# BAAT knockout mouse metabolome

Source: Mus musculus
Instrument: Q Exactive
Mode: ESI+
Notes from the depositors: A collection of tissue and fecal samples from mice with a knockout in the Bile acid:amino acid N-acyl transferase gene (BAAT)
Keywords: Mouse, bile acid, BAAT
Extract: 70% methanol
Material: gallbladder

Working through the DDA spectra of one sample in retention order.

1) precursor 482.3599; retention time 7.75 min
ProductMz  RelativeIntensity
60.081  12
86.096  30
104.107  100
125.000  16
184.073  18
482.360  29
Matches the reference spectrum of LPC O-16:0: C24H52NO6P, ion [M+H]+. (ether lysophosphatidylcholine).
Peak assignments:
482.360 = C24H53NO6P+ precursor
184.073 = C5H15NO4P+
125.000 = C2H6O4P+
104.107 = C5H14NO+
86.096 = C5H12N+
60.081 = C3H10N+

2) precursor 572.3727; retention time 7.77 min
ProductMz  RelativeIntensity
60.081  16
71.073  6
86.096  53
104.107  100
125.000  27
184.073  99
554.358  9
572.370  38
[M+H]+ of LPC 22:4, C30H54NO7P (rule-based lipid annotation). The chain is known only by its carbons and double bonds.
Peak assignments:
572.370 = C30H55NO7P+ precursor
554.358 = C30H53NO6P+ (loss of H2O)
184.073 = C5H15NO4P+
125.000 = C2H6O4P+
104.107 = C5H14NO+
86.096 = C5H12N+
60.081 = C3H10N+

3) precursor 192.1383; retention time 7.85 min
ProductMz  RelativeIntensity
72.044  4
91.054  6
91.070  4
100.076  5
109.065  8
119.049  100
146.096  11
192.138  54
DEET, CCN(CC)C(=O)c1cccc(C)c1; C12H17NO, [M+H]+. No standard was run. Likely class: Benzene and substituted derivatives.
Peak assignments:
192.138 = C12H18NO+ precursor
146.096 = C10H12N+ (loss of C2H6O)
119.049 = C8H7O+ (loss of C4H11N)
109.065 = C7H9O+ (loss of C5H9N)
100.076 = C5H10NO+ (loss of C7H8)
91.054 = C7H7+
72.044 = C3H6NO+
Chance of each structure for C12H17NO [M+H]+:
DEET, CCN(CC)C(=O)c1cccc(C)c1 0.95
something else 0.05

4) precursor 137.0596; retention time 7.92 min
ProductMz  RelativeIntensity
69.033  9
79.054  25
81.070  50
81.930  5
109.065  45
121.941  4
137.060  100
Ion formula C8H9O2+; adduct and structure open.
Peak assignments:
137.060 = C8H9O2+ precursor
109.065 = C7H9O+ (loss of CO)
81.070 = C6H9+ (loss of C2O2)
79.054 = C6H7+ (loss of C2H2O2)
69.033 = C4H5O+ (loss of C4H4O)

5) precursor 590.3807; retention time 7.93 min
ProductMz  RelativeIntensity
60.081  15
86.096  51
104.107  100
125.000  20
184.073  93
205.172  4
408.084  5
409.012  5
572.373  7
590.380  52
Ion C30H57NO8P+, likely [M+H]+ of C30H56NO8P; structure open. Likely class: Glycerophospholipids.
Peak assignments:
590.380 = C30H57NO8P+ precursor
572.373 = C30H55NO7P+ (loss of H2O)
184.073 = C5H15NO4P+
125.000 = C2H6O4P+
104.107 = C5H14NO+
86.096 = C5H12N+
60.081 = C3H10N+
Chance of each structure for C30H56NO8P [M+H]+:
CCCCCc1oc(CCCCCCCCCCC(=O)OCC(O)COP(=O)([O-])OCC[N+](C)(C)C)c(C)c1C (in silico) 0.14
CCCCCc1oc(CCCCCCCCCCC(=O)OC(CO)COP(=O)([O-])OCC[N+](C)(C)C)c(C)c1C (in silico) 0.06
something else 0.80

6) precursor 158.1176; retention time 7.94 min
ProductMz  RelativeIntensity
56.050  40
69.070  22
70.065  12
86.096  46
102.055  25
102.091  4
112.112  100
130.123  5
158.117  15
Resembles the [M+H]+ spectrum of 2-methyl-2-(piperidin-1-yl)propanoic acid (CC(C)(C(=O)O)N1CCCCC1, m/z 172.1332); the precursor differs by -CH2. Ion C8H16NO2+, neutral C8H15NO2. The link is tentative.
Peak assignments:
158.117 = C8H16NO2+ precursor
112.112 = C7H14N+ (loss of CH2O2)
86.096 = C5H12N+ (loss of C3H4O2)
70.065 = C4H8N+ (loss of C4H8O2)
69.070 = C5H9+ (loss of C3H7NO2)
56.050 = C3H6N+

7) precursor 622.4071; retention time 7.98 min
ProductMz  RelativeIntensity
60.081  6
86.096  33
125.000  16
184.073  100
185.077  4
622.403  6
Ion C31H61NO9P+, likely [M]+ of C31H61NO9P; structure open. Likely class: Glycerophospholipids.
Peak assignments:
622.403 = C31H61NO9P+ precursor
184.073 = C5H15NO4P+
125.000 = C2H6O4P+
86.096 = C5H12N+
60.081 = C3H10N+

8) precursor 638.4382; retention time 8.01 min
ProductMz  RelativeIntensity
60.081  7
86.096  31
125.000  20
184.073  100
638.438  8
Ion formula C32H65NO9P+; adduct and structure open. Likely class: Glycerophospholipids.
Peak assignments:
638.438 = C32H65NO9P+ precursor
184.073 = C5H15NO4P+
125.000 = C2H6O4P+
86.096 = C5H12N+
60.081 = C3H10N+

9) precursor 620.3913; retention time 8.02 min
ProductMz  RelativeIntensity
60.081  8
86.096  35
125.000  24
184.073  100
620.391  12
Ion formula C31H59NO9P+; adduct and structure open. Likely class: Glycerophospholipids.
Peak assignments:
620.391 = C31H59NO9P+ precursor
184.073 = C5H15NO4P+
125.000 = C2H6O4P+
86.096 = C5H12N+
60.081 = C3H10N+

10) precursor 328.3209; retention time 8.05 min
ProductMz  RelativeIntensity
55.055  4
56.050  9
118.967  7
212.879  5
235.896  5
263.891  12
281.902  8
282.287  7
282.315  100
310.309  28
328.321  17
Ion C20H42NO2+, likely [M+H]+ of C20H41NO2; structure open.
Peak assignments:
328.321 = C20H42NO2+ precursor
310.309 = C20H40NO+ (loss of H2O)
282.315 = C19H40N+ (loss of CH2O2)
56.050 = C3H6N+
55.055 = C4H7+

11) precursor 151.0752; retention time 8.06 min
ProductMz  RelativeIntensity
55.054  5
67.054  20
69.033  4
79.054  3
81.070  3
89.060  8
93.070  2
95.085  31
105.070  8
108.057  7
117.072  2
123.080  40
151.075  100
Ion formula C9H11O2+; adduct and structure open.
Peak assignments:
151.075 = C9H11O2+ precursor
123.080 = C8H11O+ (loss of CO)
108.057 = C7H8O+•
105.070 = C8H9+ (loss of CH2O2)
95.085 = C7H11+ (loss of C2O2)
93.070 = C7H9+ (loss of C2H2O2)
81.070 = C6H9+ (loss of C3H2O2)
79.054 = C6H7+ (loss of C3H4O2)
69.033 = C4H5O+ (loss of C5H6O)
67.054 = C5H7+ (loss of C4H4O2)
55.054 = C4H7+ (loss of C5H4O2)

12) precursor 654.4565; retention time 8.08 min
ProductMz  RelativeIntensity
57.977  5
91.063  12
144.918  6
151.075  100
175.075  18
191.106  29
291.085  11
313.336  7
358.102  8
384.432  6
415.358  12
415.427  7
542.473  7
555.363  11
Unknown.

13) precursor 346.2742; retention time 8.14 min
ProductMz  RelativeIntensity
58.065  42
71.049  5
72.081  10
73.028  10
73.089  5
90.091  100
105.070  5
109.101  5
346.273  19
Formula only (level 4): C22H35NO2, [M+H]+.
Peak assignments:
346.273 = C22H36NO2+ precursor
109.101 = C8H13+
105.070 = C8H9+
90.091 = C4H12NO+
73.028 = C3H5O2+
72.081 = C4H10N+
71.049 = C4H7O+
58.065 = C3H8N+

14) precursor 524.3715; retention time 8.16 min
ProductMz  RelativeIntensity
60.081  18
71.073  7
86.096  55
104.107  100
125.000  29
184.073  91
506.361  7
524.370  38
Lipid: LPC 18:0 (C26H54NO7P, [M+H]+). Branching and the place of the chain on the backbone are not determined.
Peak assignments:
524.370 = C26H55NO7P+ precursor
506.361 = C26H53NO6P+ (loss of H2O)
184.073 = C5H15NO4P+
125.000 = C2H6O4P+
104.107 = C5H14NO+
86.096 = C5H12N+
60.081 = C3H10N+

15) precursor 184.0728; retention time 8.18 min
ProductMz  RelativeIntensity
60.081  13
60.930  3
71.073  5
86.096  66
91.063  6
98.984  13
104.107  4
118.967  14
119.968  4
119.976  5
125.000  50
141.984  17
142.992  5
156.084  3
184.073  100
Ion formula C5H15NO4P+; adduct and structure open.
Peak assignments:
184.073 = C5H15NO4P+ precursor
125.000 = C2H6O4P+ (loss of C3H9N)
104.107 = C5H14NO+ (loss of HPO3)
98.984 = H4O4P+ (loss of C5H11N)
86.096 = C5H12N+ (loss of H3PO4)
60.081 = C3H10N+

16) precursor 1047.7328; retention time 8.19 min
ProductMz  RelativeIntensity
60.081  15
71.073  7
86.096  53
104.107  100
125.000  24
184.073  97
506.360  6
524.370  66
Ion formula C52H109N2O14P2+; adduct and structure open. Likely class: Glycerophospholipids.
Peak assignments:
506.360 = C26H53NO6P+
184.073 = C5H15NO4P+
125.000 = C2H6O4P+
104.107 = C5H14NO+
86.096 = C5H12N+
60.081 = C3H10N+

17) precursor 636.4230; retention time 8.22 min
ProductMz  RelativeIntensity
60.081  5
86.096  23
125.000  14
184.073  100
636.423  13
Ion formula C32H63NO9P+; adduct and structure open. Likely class: Glycerophospholipids.
Peak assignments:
636.423 = C32H63NO9P+ precursor
184.073 = C5H15NO4P+
125.000 = C2H6O4P+
86.096 = C5H12N+
60.081 = C3H10N+

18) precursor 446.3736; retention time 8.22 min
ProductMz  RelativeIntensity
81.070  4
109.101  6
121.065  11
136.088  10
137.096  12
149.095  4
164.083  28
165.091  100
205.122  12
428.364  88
Best formula C27H47N3O2 as [M+H]+; not identified further.
Peak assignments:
428.364 = C27H46N3O+ (loss of H2O)
205.122 = C13H17O2+
165.091 = C10H13O2+
164.083 = C10H12O2+•
137.096 = C9H13O+
136.088 = C9H12O+•
121.065 = C8H9O+
109.101 = C8H13+
81.070 = C6H9+

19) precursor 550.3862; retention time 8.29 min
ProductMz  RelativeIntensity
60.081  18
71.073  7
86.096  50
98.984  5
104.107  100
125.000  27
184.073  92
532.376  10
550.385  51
LPC 20:1, C28H56NO7P, [M+H]+; lysophosphatidylcholine by its class-specific fragments.
Peak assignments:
550.385 = C28H57NO7P+ precursor
532.376 = C28H55NO6P+ (loss of H2O)
184.073 = C5H15NO4P+
125.000 = C2H6O4P+
104.107 = C5H14NO+
98.984 = H4O4P+
86.096 = C5H12N+
60.081 = C3H10N+

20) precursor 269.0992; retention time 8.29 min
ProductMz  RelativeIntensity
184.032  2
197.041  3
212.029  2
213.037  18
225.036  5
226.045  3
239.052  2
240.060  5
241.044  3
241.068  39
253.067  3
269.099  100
2,4-Diethyl-thioxanthen-9-one, CCc1cc(CC)c2sc3ccccc3c(=O)c2c1; C17H16OS, [M+H]+. No standard was run. Likely class: Benzothiophenes.
Peak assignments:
269.099 = C17H17OS+ precursor
241.068 = C15H13OS+ (loss of C2H4)
240.060 = C15H12OS+•
239.052 = C15H11OS+ (loss of C2H6)
225.036 = C14H9OS+ (loss of C3H8)
213.037 = C13H9OS+ (loss of C4H8)
197.041 = C13H9S+ (loss of C4H8O)
Chance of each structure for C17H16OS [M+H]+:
2,4-Diethyl-thioxanthen-9-one, CCc1cc(CC)c2sc3ccccc3c(=O)c2c1 0.95
something else 0.05
